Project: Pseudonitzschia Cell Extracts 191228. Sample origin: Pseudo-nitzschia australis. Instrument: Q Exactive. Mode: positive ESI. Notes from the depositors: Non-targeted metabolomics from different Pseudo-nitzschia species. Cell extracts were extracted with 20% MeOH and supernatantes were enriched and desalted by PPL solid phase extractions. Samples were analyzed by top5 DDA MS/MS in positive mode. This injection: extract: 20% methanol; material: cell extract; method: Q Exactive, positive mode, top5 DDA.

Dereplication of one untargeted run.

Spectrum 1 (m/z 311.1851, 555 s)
strong (>30%): 237.1121 [C13H17O4+ (loss of C4H10O)] 209.1172 [C12H17O3+ (loss of C5H10O2)]
medium (5-30%): 311.1847 [C17H27O5+ precursor] 293.1748 [C17H25O4+ (loss of H2O)] 261.1484 [C16H21O3+ (loss of CH6O2)] 255.1226 [C13H19O5+ (loss of C4H8)] 191.1068 [C12H15O2+ (loss of C5H12O3)] 153.0546 [C8H9O3+ (loss of C9H18O2)] 123.0806 [C8H11O+ (loss of C9H16O4)] 95.0860 [C7H11+]
ID: Tentative composition C17H27O5+.

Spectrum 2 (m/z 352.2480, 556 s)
strong (>30%): 245.1540 209.1325 157.1013 [C12H13+ (loss of C8H21NO4)] 145.1014 [C11H13+] 143.0856 [C11H11+] 141.0699 [C11H9+] 131.0857 [C10H11+] 129.0701 [C10H9+] 121.0651 [C8H9O+] 117.0701 [C9H9+]
ID: C20H34NO4+; most likely C20H30O4 as [M+NH4]+. No structure assigned.

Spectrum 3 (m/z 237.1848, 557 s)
strong (>30%): 237.1848 [C15H25O2+ precursor] 219.1744 [C15H23O+ (loss of H2O)] 201.1636 [C15H21+ (loss of 2 H2O)] 179.1433 [C12H19O+ (loss of C3H6O)] 177.1639 [C13H21+ (loss of C2H4O2)] 161.1326 [C12H17+ (loss of C3H8O2)] 137.0963 [C9H13O+ (loss of C6H12O)] 121.1015 [C9H13+ (loss of C6H12O2)] 109.1016 [C8H13+ (loss of C7H12O2)] 107.0860 [C8H11+ (loss of C7H14O2)]
ID: Composition C15H25O2+; not identified further.

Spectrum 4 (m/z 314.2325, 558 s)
strong (>30%): 279.1957 [C17H27O3+ (loss of H2O + NH3)] 261.1850 [C17H25O2+ (loss of 2 H2O + NH3)] 247.1694 [C16H23O2+ (loss of CH9NO2)] 229.1588 [C16H21O+ (loss of CH11NO3)] 161.0962 [C11H13O+ (loss of C6H19NO3)] 151.0754 [C9H11O2+ (loss of C8H21NO2)] 133.1013 [C10H13+ (loss of C7H19NO4)] 123.0807 [C8H11O+ (loss of C9H21NO3)] 95.0861 [C7H11+] 81.0705 [C6H9+]
ID: C17H32NO4+; most likely C17H28O4 as [M+NH4]+. No structure assigned.

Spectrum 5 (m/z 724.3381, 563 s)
strong (>30%): 155.0704 [C8H11O3+]
medium (5-30%): 345.1552 [C16H25O8+] 259.1180 [C12H19O6+] 241.1070 [C12H17O5+] 191.0915 [C8H15O5+] 173.0811 [C8H13O4+] 133.0861 [C6H13O3+] 89.0604 [C4H9O2+] 87.0447 [C4H7O2+]
weak (<5%): 102.0679
ID: C32H54NO17+; most likely C32H50O17 as [M+NH4]+. No structure assigned. Likely class: Carboxylic acids and derivatives.
Structure candidates for C32H50O17 [M+NH4]+, most likely first: CC(O)CC(=O)OC(C)CC(=O)OC(C)CC(=O)OC(C)CC(=O)OC(C)CC(=O)OC(C)CC(=O)OC(C)CC(=O)OC(C)CC(=O)O (in silico) (0.24); other (0.76)

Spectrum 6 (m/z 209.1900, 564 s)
strong (>30%): 209.1900 [C14H25O+ precursor] 153.1274 [C10H17O+ (loss of C4H8)] 125.0963 [C8H13O+ (loss of C6H12)] 95.0860 [C7H11+ (loss of C7H14O)]
medium (5-30%): 135.1169 [C10H15+ (loss of C4H10O)] 109.1015 [C8H13+ (loss of C6H12O)] 107.0859 [C8H11+ (loss of C6H14O)] 85.1017 [C6H13+ (loss of C8H12O)] 84.9603 83.0861 [C6H11+ (loss of C8H14O)]
ID: Composition C14H25O+; not identified further.

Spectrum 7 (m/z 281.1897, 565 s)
strong (>30%): 281.1901 [C20H25O+ precursor]
medium (5-30%): 263.1797 [C20H23+ (loss of H2O)] 237.1638 [C18H21+ (loss of C2H4O)] 221.1326 [C17H17+ (loss of C3H8O)] 207.1171 [C16H15+ (loss of C4H10O)] 197.1326 [C15H17+ (loss of C5H8O)] 195.1168 [C15H15+ (loss of C5H10O)] 183.1168 [C14H15+ (loss of C6H10O)] 171.1169 [C13H15+ (loss of C7H10O)] 169.1011 [C13H13+ (loss of C7H12O)]
ID: Composition C20H25O+; not identified further.

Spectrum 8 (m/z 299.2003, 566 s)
strong (>30%): 299.2005 [C20H27O2+ precursor]
medium (5-30%): 281.1899 [C20H25O+ (loss of H2O)] 185.1325 [C14H17+ (loss of C6H10O2)] 171.1168 [C13H15+ (loss of C7H12O2)] 157.1012 [C12H13+ (loss of C8H14O2)] 145.1012 [C11H13+ (loss of C9H14O2)] 143.0856 [C11H11+ (loss of C9H16O2)] 133.1013 [C10H13+ (loss of C10H14O2)] 131.0856 [C10H11+ (loss of C10H16O2)] 107.0859 [C8H11+ (loss of C12H16O2)]
ID: Composition C20H27O2+; not identified further.

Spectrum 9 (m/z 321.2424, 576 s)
strong (>30%): 303.2317 [C20H31O2+ (loss of H2O)]
medium (5-30%): 275.2368 [C19H31O+ (loss of CH2O2)] 175.1481 [C13H19+ (loss of C7H14O3)] 163.1117 [C11H15O+ (loss of C9H18O2)] 151.1118 [C10H15O+ (loss of C10H18O2)] 149.0961 [C10H13O+ (loss of C10H20O2)] 147.1168 [C11H15+ (loss of C9H18O3)] 135.1169 [C10H15+ (loss of C10H18O3)]
weak (<5%): 161.1325 [C12H17+ (loss of C8H16O3)] 133.1013 [C10H13+ (loss of C10H20O3)]
ID: C20H33O3+; most likely C20H32O3 as [M+H]+. No structure assigned.
Structure candidates for C20H32O3 [M+H]+, most likely first: 12,15-Epoxy-13,14-dimethyloctadeca-12,14,16-trienoic acid, CC=Cc1oc(CCCCCCCCCCC(=O)O)c(C)c1C (0.35); 6-Oxocativic acid, CC1=CC(=O)C2C(C)(C)CCCC2(C)C1CCC(C)CC(=O)O (0.06); other (0.59)

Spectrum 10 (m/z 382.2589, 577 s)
strong (>30%): 161.0961 [C11H13O+] 133.1013 [C10H13+] 131.0857 [C10H11+] 119.0858 [C9H11+] 117.0702 [C9H9+] 107.0859 [C8H11+] 105.0703 [C8H9+] 93.0704 [C7H9+] 91.0548 [C7H7+] 79.0549 [C6H7+]
ID: C21H36NO5+; most likely C21H32O5 as [M+NH4]+. No structure assigned.

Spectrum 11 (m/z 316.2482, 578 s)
strong (>30%): 281.2111 [C17H29O3+ (loss of H2O + NH3)] 249.1849 [C16H25O2+ (loss of CH9NO2)] 203.1278 [C10H19O4+ (loss of C7H15N)] 125.0963 [C8H13O+ (loss of C9H21NO3)] 97.1017 [C7H13+]
medium (5-30%): 189.1122 [C9H17O4+ (loss of C8H17N)] 153.0912 [C9H13O2+ (loss of C8H21NO2)] 135.0806 [C9H11O+ (loss of C8H23NO3)] 107.0860 [C8H11+] 81.0705 [C6H9+]
ID: Composition C17H34NO4+; not identified further.

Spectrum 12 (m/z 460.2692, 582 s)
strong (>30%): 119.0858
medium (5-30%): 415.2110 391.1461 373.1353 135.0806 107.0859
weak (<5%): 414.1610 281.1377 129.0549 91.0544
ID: No confident match or formula.

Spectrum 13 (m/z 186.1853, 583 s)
strong (>30%): 186.1855 [C11H24NO+ precursor]
medium (5-30%): 116.1073 [C6H14NO+ (loss of C5H10)] 102.0919 [C5H12NO+ (loss of C6H12)] 88.0763 [C4H10NO+ (loss of C7H14)]
weak (<5%): 130.1228 [C7H16NO+ (loss of C4H8)] 121.9665 85.0654 [C5H9O+ (loss of C6H15N)] 84.9602 83.0862 [C6H11+ (loss of C5H13NO)] 81.0705 [C6H9+ (loss of C5H15NO)]
ID: Composition C11H24NO+; not identified further.

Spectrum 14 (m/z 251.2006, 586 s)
strong (>30%): 251.2005 [C16H27O2+ precursor] 123.1170 [C9H15+ (loss of C7H12O2)] 109.1015 [C8H13+ (loss of C8H14O2)] 95.0860 [C7H11+ (loss of C9H16O2)] 81.0705 [C6H9+ (loss of C10H18O2)]
medium (5-30%): 215.1794 [C16H23+ (loss of 2 H2O)] 135.1169 [C10H15+ (loss of C6H12O2)] 121.1014 [C9H13+ (loss of C7H14O2)] 107.0859 [C8H11+ (loss of C8H16O2)] 93.0704 [C7H9+ (loss of C9H18O2)]
ID: Composition C16H27O2+; not identified further.

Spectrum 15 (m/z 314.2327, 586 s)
strong (>30%): 187.1482 [C14H19+ (loss of C3H13NO4)] 153.0910 [C9H13O2+ (loss of C8H19NO2)] 149.0962 [C10H13O+ (loss of C7H19NO3)] 145.1012 [C11H13+ (loss of C6H19NO4)] 135.0806 [C9H11O+ (loss of C8H21NO3)] 131.0856 [C10H11+ (loss of C7H21NO4)] 121.1014 [C9H13+ (loss of C8H19NO4)] 107.0859 [C8H11+] 93.0704 [C7H9+] 81.0705 [C6H9+]
ID: Composition C17H32NO4+; not identified further.

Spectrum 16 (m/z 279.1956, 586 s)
strong (>30%): 279.1970 [C17H27O3+ precursor] 261.1854 [C17H25O2+ (loss of H2O)] 247.1693 [C16H23O2+ (loss of CH4O)] 229.1588 [C16H21O+ (loss of CH6O2)] 145.1013 [C11H13+ (loss of C6H14O3)] 131.0856 [C10H11+ (loss of C7H16O3)] 123.0807 [C8H11O+ (loss of C9H16O2)] 95.0860 [C7H11+ (loss of C10H16O3)] 93.0704 [C7H9+ (loss of C10H18O3)] 81.0705 [C6H9+ (loss of C11H18O3)]
ID: Composition C17H27O3+; not identified further.

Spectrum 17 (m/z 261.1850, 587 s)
strong (>30%): 261.1850 [C17H25O2+ precursor] 229.1587 [C16H21O+ (loss of CH4O)] 187.1482 [C14H19+ (loss of C3H6O2)] 185.1538 [C11H21O2+ (loss of C6H4)] 145.1013 [C11H13+ (loss of C6H12O2)]
medium (5-30%): 187.1118 [C13H15O+ (loss of C4H10O)] 169.1014 131.0856 [C10H11+ (loss of C7H14O2)] 119.0859 [C9H11+ (loss of C8H14O2)] 105.0701 [C8H9+ (loss of C9H16O2)]
ID: Composition C17H25O2+; not identified further.

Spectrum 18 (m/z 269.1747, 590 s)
strong (>30%): 251.2007 195.1381 [C12H19O2+ (loss of C3H6O2)]
medium (5-30%): 269.1742 [C15H25O4+ precursor] 215.1795 149.1326 [C11H17+ (loss of C4H8O4)] 139.0754 [C8H11O2+ (loss of C7H14O2)] 121.1015 [C9H13+ (loss of C6H12O4)] 109.1016 [C8H13+ (loss of C7H12O4)] 95.0860 [C7H11+ (loss of C8H14O4)] 81.0705 [C6H9+ (loss of C9H16O4)]
ID: Composition C15H25O4+; not identified further.

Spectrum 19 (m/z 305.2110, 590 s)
strong (>30%): 107.0860 [C8H11+ (loss of C11H18O3)]
medium (5-30%): 273.1848 [C18H25O2+ (loss of CH4O)] 175.1119 [C12H15O+ (loss of C7H14O2)] 151.0754 [C9H11O2+ (loss of C10H18O)] 149.0962 [C10H13O+ (loss of C9H16O2)] 123.0807 [C8H11O+ (loss of C11H18O2)] 105.0704 [C8H9+] 95.0861 [C7H11+] 81.0705 [C6H9+] 79.0549 [C6H7+]
ID: Composition C19H29O3+; not identified further.

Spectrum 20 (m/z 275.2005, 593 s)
strong (>30%): 275.2005 [C18H27O2+ precursor] 173.1325 [C13H17+ (loss of C5H10O2)] 133.1013 [C10H13+ (loss of C8H14O2)] 119.0858 [C9H11+ (loss of C9H16O2)] 105.0703 [C8H9+ (loss of C10H18O2)] 91.0547 [C7H7+ (loss of C11H20O2)]
medium (5-30%): 161.1325 [C12H17+ (loss of C6H10O2)] 147.1169 [C11H15+ (loss of C7H12O2)] 131.0856 [C10H11+ (loss of C8H16O2)] 95.0860 [C7H11+ (loss of C11H16O2)]
ID: Composition C18H27O2+; not identified further.
